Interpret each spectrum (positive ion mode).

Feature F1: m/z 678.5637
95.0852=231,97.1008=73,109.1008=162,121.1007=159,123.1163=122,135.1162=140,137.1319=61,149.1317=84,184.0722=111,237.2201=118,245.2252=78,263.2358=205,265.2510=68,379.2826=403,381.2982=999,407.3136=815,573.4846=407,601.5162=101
Ion formula probably C41H76NO6+. Elutes at 58.9 min.
Annotated peaks: 95.0852 C7H11+; 97.1008 C7H13+; 109.1008 C8H13+; 121.1007 C9H13+; 123.1163 C9H15+; 135.1162 C10H15+; 137.1319 C10H17+; 149.1317 C11H17+; 184.0722 C9H12O4+•; 237.2201 C16H29O+; 245.2252 C18H29+; 263.2358 C18H31O+; 265.2510 C18H33O+; 379.2826 C23H39O4+; 381.2982 C23H41O4+; 407.3136 C25H43O4+; 573.4846 C37H65O4+ (loss of C4H11NO2); 601.5162 C39H69O4+ (loss of C2H7NO2)

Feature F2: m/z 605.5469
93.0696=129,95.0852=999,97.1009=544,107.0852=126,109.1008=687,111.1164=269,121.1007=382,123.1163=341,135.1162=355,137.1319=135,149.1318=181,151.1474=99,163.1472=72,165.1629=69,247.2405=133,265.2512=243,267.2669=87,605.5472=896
The ion is C39H73O4+. Estimated probability 0.96. Elutes at 61.6 min.
Annotated peaks: 93.0696 C7H9+; 95.0852 C7H11+; 97.1009 C7H13+; 107.0852 C8H11+; 109.1008 C8H13+; 111.1164 C8H15+; 121.1007 C9H13+; 123.1163 C9H15+; 135.1162 C10H15+; 137.1319 C10H17+; 149.1318 C11H17+; 151.1474 C11H19+; 163.1472 C12H19+; 165.1629 C12H21+; 247.2405 C18H31+; 265.2512 C18H33O+; 267.2669 C18H35O+; 605.5472 precursor

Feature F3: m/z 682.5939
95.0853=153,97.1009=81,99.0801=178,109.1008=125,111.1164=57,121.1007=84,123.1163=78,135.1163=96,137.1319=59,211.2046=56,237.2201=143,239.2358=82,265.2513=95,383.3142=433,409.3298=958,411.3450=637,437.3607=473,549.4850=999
triacylglycerol; TG 38:1; C41H76O6; [M+NH4]+. Sum composition; the individual chains are not resolved. Elutes at 63.0 min.
Annotated peaks: 95.0853 C7H11+; 97.1009 C7H13+; 99.0801 C6H11O+; 109.1008 C8H13+; 111.1164 C8H15+; 121.1007 C9H13+; 123.1163 C9H15+; 135.1163 C10H15+; 137.1319 C10H17+; 211.2046 C14H27O+; 237.2201 C16H29O+; 239.2358 C16H31O+; 265.2513 C18H33O+; 383.3142 C23H43O4+; 409.3298 C25H45O4+; 411.3450 C25H47O4+; 437.3607 C27H49O4+; 549.4850 C35H65O4+ (loss of C6H15NO2)

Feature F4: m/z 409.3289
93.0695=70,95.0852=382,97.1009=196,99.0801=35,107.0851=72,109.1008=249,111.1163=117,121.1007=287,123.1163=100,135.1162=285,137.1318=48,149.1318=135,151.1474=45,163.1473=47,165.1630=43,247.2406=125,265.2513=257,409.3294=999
The ion is C25H45O4+. Estimated probability 1.00. Elutes at 63.4 min.
Annotated peaks: 93.0695 C7H9+; 95.0852 C7H11+; 97.1009 C7H13+; 99.0801 C6H11O+; 107.0851 C8H11+; 109.1008 C8H13+; 111.1163 C8H15+; 121.1007 C9H13+; 123.1163 C9H15+; 135.1162 C10H15+; 137.1318 C10H17+; 149.1318 C11H17+; 151.1474 C11H19+; 163.1473 C12H19+; 165.1630 C12H21+; 247.2406 C18H31+ (loss of C7H14O4); 265.2513 C18H33O+ (loss of C7H12O3); 409.3294 precursor

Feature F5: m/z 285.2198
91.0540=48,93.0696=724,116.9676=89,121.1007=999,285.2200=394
The ion is C20H29O+. Class: Prenol lipids. Estimated probability 0.99. Elutes at 61.8 min.
Annotated peaks: 91.0540 C7H7+ (loss of C13H22O); 93.0696 C7H9+ (loss of C13H20O); 121.1007 C9H13+ (loss of C11H16O); 285.2200 precursor

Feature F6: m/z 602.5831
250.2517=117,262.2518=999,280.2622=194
The ion is C40H76NO2+. Class: Fatty Acyls. Estimated probability 1.00. Elutes at 59.9 min.
Annotated peaks: 250.2517 C17H32N+; 262.2518 C18H32N+; 280.2622 C18H34NO+

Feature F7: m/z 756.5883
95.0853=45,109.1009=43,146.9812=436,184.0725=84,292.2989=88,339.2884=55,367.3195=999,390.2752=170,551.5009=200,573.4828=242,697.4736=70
The ion is C43H83NO7P+. Estimated probability 0.99. Elutes at 58.7 min.
Annotated peaks: 95.0853 C7H11+; 109.1009 C8H13+; 184.0725 C5H15NO4P+; 292.2989 C20H38N+; 339.2884 C21H39O3+; 367.3195 C23H43O3+; 390.2752 C20H41NO4P+; 551.5009 C35H67O4+; 573.4828 C37H65O4+ (loss of C6H18NO3P)

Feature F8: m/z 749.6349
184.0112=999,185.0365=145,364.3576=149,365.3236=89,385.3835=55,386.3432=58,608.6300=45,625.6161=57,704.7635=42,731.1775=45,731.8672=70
The ion is C45H85N2O6+. This ion alone may not settle the call. Estimated probability 0.92. Elutes at 63.4 min.
Annotated peaks: 184.0112 C6H4N2O5+•; 364.3576 C24H46NO+; 608.6300 C40H82NO2+ (loss of C5H3NO4)

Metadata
Species: Mus musculus
Acquired on: LTQ Orbitrap Velos
Method: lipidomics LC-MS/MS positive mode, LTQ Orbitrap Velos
Material: lung
Treatment: mock infection (PBS)
Time: 1 days
Dataset: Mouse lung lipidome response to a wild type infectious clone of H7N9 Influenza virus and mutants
Keywords: omics, lipidomics, H7N9
